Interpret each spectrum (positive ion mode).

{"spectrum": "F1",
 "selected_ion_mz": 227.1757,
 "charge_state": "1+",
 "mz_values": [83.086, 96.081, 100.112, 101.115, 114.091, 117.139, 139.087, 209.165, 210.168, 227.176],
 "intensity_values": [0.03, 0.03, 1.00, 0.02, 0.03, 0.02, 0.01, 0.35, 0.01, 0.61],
 "ion": ["", "", "C6H14N+", "", "", "", "", "C12H21N2O+ (H2O lost)", "", "C12H23N2O2+ precursor"]}
Interpretation: Composition C12H23N2O2+; not identified further. RT = 147 s

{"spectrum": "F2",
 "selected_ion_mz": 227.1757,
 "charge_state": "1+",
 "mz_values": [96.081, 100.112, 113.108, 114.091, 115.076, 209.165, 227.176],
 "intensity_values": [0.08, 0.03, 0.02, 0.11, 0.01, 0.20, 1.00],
 "ion": ["C6H10N+", "C6H14N+", "C6H13N2+", "C6H12NO+", "C6H11O2+", "C12H21N2O+ (H2O lost)", "C12H23N2O2+ precursor"]}
Interpretation: Composition C12H23N2O2+; not identified further. RT = 102 s

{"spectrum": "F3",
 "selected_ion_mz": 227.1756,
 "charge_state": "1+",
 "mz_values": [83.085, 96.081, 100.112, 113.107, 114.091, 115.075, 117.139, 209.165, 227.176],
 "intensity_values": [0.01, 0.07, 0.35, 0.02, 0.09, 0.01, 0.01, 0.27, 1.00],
 "ion": ["", "C6H10N+", "C6H14N+", "C6H13N2+", "C6H12NO+", "", "", "C12H21N2O+ (H2O lost)", "C12H23N2O2+ precursor"]}
Interpretation: Composition C12H23N2O2+; not identified further. RT = 129 s

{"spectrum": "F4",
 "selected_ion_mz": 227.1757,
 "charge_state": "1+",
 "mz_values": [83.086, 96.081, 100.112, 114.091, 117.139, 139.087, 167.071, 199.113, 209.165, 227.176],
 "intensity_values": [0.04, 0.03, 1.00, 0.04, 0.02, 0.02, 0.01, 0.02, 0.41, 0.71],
 "ion": ["C6H11+", "", "C6H14N+", "C6H12NO+", "", "", "", "", "C12H21N2O+ (H2O lost)", "C12H23N2O2+ precursor"]}
Interpretation: Composition C12H23N2O2+; not identified further. RT = 37 s

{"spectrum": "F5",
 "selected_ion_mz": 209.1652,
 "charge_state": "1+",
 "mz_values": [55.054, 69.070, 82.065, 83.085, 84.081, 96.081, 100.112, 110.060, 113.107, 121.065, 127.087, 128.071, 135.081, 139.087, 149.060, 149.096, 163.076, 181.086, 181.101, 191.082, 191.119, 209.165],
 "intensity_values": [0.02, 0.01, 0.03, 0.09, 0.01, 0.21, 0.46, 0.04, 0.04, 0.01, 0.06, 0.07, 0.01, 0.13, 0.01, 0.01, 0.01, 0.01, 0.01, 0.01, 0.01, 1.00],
 "ion": ["", "", "C5H8N+", "C6H11+", "", "C6H10N+", "C6H14N+", "C6H8NO+ (C6H13N lost)", "C6H13N2+ (C6H8O lost)", "", "C6H11N2O+ (C6H10 lost)", "", "", "C7H11N2O+ (C5H10 lost)", "", "", "", "", "", "", "", "C12H21N2O+ precursor"]}
Interpretation: Composition C12H21N2O+; not identified further. RT = 139 s

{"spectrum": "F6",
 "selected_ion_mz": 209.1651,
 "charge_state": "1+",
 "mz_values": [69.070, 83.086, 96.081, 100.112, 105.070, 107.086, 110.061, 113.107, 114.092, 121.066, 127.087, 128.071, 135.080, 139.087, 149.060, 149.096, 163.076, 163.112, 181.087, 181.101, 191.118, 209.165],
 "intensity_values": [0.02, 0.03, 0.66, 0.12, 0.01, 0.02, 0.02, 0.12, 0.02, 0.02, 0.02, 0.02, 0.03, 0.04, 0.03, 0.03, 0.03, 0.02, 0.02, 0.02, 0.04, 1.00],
 "ion": ["", "C6H11+", "C6H10N+", "C6H14N+", "", "", "", "C6H13N2+ (C6H8O lost)", "", "", "", "", "C9H11O+ (C3H10N2 lost)", "C7H11N2O+ (C5H10 lost)", "", "C10H13O+ (C2H8N2 lost)", "", "", "", "", "", "C12H21N2O+ precursor"]}
Interpretation: Composition C12H21N2O+; not identified further. RT = 122 s

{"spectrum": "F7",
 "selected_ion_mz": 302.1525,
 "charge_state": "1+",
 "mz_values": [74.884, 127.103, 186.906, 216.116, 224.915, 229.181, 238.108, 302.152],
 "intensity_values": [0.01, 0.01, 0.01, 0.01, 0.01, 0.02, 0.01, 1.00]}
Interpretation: Not annotated. RT = 142 s

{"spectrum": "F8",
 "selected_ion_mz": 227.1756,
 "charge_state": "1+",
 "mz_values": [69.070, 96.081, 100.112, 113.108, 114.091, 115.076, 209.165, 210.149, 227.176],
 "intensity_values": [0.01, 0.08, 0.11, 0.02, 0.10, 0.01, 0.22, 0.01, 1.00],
 "ion": ["", "C6H10N+", "C6H14N+", "C6H13N2+", "C6H12NO+", "", "C12H21N2O+ (H2O lost)", "", "C12H23N2O2+ precursor"]}
Interpretation: Composition C12H23N2O2+; not identified further. RT = 120 s

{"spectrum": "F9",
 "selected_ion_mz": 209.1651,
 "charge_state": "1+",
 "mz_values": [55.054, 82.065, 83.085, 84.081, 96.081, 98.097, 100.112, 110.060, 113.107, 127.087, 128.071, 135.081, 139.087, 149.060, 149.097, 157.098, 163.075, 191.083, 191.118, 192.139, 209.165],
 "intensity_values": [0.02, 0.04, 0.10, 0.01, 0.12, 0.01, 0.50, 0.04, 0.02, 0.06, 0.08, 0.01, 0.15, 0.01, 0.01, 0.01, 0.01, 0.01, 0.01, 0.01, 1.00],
 "ion": ["", "C5H8N+", "C6H11+", "", "C6H10N+", "", "C6H14N+", "C6H8NO+ (C6H13N lost)", "C6H13N2+ (C6H8O lost)", "C6H11N2O+ (C6H10 lost)", "", "", "C7H11N2O+ (C5H10 lost)", "", "", "", "", "", "", "", "C12H21N2O+ precursor"]}
Interpretation: Composition C12H21N2O+; not identified further. RT = 148 s

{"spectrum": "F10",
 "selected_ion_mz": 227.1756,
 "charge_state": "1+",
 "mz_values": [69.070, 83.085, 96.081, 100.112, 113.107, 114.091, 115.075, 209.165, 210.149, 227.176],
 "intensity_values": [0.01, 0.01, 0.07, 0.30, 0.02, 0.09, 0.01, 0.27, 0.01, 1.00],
 "ion": ["", "", "C6H10N+", "C6H14N+", "C6H13N2+", "C6H12NO+", "", "C12H21N2O+ (H2O lost)", "", "C12H23N2O2+ precursor"]}
Interpretation: Composition C12H23N2O2+; not identified further. RT = 128 s

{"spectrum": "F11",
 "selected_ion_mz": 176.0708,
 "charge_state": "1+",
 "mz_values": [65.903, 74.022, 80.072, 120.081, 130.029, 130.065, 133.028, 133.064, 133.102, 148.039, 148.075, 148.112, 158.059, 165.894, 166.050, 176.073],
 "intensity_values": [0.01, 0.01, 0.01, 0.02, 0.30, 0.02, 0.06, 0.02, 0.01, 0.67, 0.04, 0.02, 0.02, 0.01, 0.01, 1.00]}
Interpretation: Unknown. RT = 124 s

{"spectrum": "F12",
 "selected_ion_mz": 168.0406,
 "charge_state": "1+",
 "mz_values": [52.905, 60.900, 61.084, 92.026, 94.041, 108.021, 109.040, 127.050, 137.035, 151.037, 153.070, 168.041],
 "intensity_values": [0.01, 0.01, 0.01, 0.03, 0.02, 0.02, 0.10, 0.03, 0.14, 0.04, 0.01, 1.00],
 "ion": ["", "", "", "", "", "", "C5H5N2O+ (CHNO2 lost)", "", "", "C6H5N3O2+•", "", "C6H6N3O3+ precursor"]}
Interpretation: C6H6N3O3+ fits the precursor and fragments; [M+H]+ of C6H5N3O3. Structure not assigned. RT = 14 s

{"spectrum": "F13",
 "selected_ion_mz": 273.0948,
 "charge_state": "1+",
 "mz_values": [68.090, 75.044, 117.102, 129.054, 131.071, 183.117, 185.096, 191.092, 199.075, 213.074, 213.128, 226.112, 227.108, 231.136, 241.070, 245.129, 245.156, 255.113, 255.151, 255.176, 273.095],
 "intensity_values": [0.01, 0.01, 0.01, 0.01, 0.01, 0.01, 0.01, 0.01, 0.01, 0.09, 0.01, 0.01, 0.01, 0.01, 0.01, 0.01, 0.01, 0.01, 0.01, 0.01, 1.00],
 "ion": ["", "C3H7O2+", "", "C6H9O3+", "C6H11O3+", "", "", "C8H15O5+ (C2H3NaO2 lost)", "", "C8H14NaO5+ (C2H4O2 lost)", "", "", "", "", "", "", "", "", "", "", "C10H18NaO7+ precursor"]}
Interpretation: Ion C10H18NaO7+, likely [M+Na]+ of C10H18O7; structure open. RT = 53 s

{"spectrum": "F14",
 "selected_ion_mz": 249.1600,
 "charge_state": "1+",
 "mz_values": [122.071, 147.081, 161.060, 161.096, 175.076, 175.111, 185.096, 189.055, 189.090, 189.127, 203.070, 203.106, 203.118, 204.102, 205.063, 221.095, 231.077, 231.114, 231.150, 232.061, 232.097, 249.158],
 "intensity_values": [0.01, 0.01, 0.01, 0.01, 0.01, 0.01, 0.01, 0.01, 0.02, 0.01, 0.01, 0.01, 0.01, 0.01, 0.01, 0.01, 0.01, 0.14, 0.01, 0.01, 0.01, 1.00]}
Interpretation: No confident match or formula. RT = 130 s

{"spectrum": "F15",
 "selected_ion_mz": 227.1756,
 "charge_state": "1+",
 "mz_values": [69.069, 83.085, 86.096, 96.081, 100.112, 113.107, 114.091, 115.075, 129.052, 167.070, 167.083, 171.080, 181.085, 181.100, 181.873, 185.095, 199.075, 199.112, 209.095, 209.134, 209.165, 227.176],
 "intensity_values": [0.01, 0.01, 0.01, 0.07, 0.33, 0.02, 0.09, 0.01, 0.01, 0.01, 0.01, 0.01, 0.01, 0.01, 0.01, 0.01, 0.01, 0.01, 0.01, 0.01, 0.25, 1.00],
 "ion": ["", "", "", "C6H10N+", "C6H14N+", "C6H13N2+", "C6H12NO+", "", "", "", "", "", "", "", "", "", "", "", "", "", "C12H21N2O+ (H2O lost)", "C12H23N2O2+ precursor"]}
Interpretation: Composition C12H23N2O2+; not identified further. RT = 85 s

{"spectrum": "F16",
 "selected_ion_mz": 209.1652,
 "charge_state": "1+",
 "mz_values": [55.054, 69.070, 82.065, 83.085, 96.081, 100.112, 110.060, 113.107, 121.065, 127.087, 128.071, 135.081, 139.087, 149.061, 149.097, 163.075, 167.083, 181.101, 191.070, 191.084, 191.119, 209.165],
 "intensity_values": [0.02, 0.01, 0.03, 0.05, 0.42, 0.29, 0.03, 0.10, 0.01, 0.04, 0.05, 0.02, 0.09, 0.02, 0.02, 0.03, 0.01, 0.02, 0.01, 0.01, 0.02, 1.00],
 "ion": ["", "", "C5H8N+", "C6H11+", "C6H10N+", "C6H14N+", "C6H8NO+ (C6H13N lost)", "C6H13N2+ (C6H8O lost)", "", "C6H11N2O+ (C6H10 lost)", "", "", "C7H11N2O+ (C5H10 lost)", "", "C10H13O+ (C2H8N2 lost)", "", "", "", "", "", "", "C12H21N2O+ precursor"]}
Interpretation: Composition C12H21N2O+; not identified further. RT = 131 s

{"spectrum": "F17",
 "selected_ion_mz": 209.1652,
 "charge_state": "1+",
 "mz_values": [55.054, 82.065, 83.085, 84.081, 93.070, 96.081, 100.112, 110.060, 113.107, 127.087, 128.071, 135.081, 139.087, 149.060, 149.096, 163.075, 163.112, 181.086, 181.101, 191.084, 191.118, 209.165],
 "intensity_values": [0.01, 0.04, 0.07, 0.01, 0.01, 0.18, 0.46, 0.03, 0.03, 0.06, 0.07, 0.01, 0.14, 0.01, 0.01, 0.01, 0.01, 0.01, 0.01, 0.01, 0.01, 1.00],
 "ion": ["", "C5H8N+", "C6H11+", "", "", "C6H10N+", "C6H14N+", "C6H8NO+ (C6H13N lost)", "C6H13N2+ (C6H8O lost)", "C6H11N2O+ (C6H10 lost)", "", "", "C7H11N2O+ (C5H10 lost)", "", "", "", "", "", "", "", "", "C12H21N2O+ precursor"]}
Interpretation: Composition C12H21N2O+; not identified further. RT = 140 s

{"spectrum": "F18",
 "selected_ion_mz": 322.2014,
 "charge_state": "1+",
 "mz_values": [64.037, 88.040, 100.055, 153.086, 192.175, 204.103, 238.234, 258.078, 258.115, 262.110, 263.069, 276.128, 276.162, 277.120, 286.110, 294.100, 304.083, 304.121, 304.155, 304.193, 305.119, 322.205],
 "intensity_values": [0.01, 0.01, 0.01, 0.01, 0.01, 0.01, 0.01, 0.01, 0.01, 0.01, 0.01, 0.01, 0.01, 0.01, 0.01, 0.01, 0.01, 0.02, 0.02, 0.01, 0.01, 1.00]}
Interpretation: Unassigned. RT = 93 s

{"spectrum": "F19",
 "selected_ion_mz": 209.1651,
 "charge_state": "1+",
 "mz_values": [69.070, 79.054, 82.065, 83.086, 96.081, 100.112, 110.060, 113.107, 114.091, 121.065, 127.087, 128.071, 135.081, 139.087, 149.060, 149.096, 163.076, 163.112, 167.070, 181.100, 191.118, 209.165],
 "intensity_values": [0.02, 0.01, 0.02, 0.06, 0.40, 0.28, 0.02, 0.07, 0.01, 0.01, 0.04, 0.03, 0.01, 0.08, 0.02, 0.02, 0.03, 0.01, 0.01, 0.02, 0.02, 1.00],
 "ion": ["C5H9+", "", "C5H8N+", "C6H11+", "C6H10N+", "C6H14N+", "C6H8NO+ (C6H13N lost)", "C6H13N2+ (C6H8O lost)", "", "", "C6H11N2O+ (C6H10 lost)", "", "", "C7H11N2O+ (C5H10 lost)", "", "C10H13O+ (C2H8N2 lost)", "", "", "", "", "", "C12H21N2O+ precursor"]}
Interpretation: Composition C12H21N2O+; not identified further. RT = 131 s

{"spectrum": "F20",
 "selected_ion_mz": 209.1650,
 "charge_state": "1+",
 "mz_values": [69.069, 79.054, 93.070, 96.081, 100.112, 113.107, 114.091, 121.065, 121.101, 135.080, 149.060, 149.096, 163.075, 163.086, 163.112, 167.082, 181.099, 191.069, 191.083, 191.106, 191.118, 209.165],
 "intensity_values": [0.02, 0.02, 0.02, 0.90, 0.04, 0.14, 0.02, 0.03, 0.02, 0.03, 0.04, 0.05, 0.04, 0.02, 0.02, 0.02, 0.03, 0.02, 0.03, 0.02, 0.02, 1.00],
 "ion": ["", "", "", "C6H10N+", "C6H14N+", "C6H13N2+ (C6H8O lost)", "", "", "", "", "", "C10H13O+ (C2H8N2 lost)", "", "", "", "", "", "", "", "", "", "C12H21N2O+ precursor"]}
Interpretation: Composition C12H21N2O+; not identified further. RT = 104 s.
Chance of each structure for C12H20N2O [M+H]+: 1-(3,4,5,6-tetrahydro-2H-azepin-7-yl)azepan-2-one, O=C1CCCCCN1C1=NCCCCC1: 12%; not listed: 88%

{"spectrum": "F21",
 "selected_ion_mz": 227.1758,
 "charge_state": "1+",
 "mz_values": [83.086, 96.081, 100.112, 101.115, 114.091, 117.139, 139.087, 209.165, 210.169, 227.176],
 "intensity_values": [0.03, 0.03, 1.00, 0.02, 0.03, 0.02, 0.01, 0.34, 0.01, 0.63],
 "ion": ["", "", "C6H14N+", "", "", "", "", "C12H21N2O+ (H2O lost)", "", "C12H23N2O2+ precursor"]}
Interpretation: Composition C12H23N2O2+; not identified further. RT = 146 s

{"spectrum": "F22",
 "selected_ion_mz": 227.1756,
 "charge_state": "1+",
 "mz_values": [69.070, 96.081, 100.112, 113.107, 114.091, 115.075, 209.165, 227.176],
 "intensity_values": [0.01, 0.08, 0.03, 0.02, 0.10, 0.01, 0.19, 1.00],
 "ion": ["", "C6H10N+", "C6H14N+", "C6H13N2+", "C6H12NO+", "", "C12H21N2O+ (H2O lost)", "C12H23N2O2+ precursor"]}
Interpretation: Composition C12H23N2O2+; not identified further. RT = 111 s

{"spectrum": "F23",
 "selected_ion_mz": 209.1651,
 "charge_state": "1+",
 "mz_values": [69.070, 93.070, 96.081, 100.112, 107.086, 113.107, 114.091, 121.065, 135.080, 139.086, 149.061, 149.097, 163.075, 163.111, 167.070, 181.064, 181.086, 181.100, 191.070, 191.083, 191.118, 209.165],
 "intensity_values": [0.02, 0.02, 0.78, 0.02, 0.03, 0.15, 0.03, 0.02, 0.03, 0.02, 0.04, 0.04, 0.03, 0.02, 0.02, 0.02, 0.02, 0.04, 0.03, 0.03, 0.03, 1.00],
 "ion": ["", "", "C6H10N+", "", "", "C6H13N2+ (C6H8O lost)", "", "", "", "", "", "C10H13O+ (C2H8N2 lost)", "", "", "", "", "", "", "", "", "", "C12H21N2O+ precursor"]}
Interpretation: Composition C12H21N2O+; not identified further. RT = 100 s.
Chance of each structure for C12H20N2O [M+H]+: 1-(3,4,5,6-tetrahydro-2H-azepin-7-yl)azepan-2-one, O=C1CCCCCN1C1=NCCCCC1: 12%; not listed: 88%

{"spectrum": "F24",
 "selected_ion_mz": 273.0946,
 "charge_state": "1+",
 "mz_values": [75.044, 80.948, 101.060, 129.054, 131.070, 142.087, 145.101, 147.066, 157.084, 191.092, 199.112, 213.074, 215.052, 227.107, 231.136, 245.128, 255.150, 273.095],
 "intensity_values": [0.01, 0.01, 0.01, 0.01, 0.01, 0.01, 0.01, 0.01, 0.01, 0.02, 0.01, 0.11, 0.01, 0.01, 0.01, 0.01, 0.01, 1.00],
 "ion": ["C3H7O2+", "", "C5H9O2+", "C6H9O3+", "C6H11O3+", "", "", "C6H11O4+", "C6H14NaO3+", "C8H15O5+ (C2H3NaO2 lost)", "", "C8H14NaO5+ (C2H4O2 lost)", "C7H12NaO6+ (C3H6O lost)", "", "", "", "", "C10H18NaO7+ precursor"]}
Interpretation: Ion C10H18NaO7+, likely [M+Na]+ of C10H18O7; structure open. RT = 52 s

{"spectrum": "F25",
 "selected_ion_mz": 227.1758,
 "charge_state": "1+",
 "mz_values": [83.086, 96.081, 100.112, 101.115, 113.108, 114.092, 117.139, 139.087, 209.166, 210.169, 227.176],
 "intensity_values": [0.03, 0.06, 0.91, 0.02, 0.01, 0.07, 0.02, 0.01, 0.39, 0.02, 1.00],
 "ion": ["", "C6H10N+", "C6H14N+", "", "", "C6H12NO+", "", "", "C12H21N2O+ (H2O lost)", "", "C12H23N2O2+ precursor"]}
Interpretation: Composition C12H23N2O2+; not identified further. RT = 138 s

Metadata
Source given for the study: environmental samples
MS platform: Q Exactive
Preparation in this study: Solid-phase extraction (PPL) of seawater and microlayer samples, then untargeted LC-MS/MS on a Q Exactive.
This injection: extract: solid-phase extraction (PPL); material: total organic matter; setting: seaspray mesocosm
Data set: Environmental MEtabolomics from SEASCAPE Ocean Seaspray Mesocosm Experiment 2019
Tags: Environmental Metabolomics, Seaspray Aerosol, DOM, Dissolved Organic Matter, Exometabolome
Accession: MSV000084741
